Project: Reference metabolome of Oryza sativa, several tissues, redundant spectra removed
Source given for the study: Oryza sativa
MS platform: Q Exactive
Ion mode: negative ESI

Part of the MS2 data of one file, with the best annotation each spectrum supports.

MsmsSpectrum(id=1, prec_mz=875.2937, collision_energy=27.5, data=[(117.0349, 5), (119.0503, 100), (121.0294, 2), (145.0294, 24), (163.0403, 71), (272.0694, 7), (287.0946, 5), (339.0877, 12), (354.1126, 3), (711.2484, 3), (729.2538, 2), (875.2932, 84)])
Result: Not annotated.

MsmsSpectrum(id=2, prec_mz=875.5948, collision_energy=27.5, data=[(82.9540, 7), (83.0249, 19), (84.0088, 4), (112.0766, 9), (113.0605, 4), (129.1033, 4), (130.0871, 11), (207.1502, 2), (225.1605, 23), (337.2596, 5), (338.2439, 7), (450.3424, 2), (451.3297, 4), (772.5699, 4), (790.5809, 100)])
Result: No confident match or formula.

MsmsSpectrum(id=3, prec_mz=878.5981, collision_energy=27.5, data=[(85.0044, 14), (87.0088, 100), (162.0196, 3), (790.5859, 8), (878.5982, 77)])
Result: Unknown.

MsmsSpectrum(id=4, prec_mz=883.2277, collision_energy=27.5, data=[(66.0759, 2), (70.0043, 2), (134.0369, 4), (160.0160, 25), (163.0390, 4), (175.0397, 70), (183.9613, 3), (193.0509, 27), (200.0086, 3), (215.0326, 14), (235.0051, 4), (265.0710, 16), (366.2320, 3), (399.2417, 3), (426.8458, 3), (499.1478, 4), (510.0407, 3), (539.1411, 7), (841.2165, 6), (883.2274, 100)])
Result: Unassigned.

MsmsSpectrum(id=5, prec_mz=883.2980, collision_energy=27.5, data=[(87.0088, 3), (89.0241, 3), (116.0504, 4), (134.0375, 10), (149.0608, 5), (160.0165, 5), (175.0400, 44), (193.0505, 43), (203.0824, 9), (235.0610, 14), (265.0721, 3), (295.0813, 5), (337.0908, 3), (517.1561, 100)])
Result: Unknown.
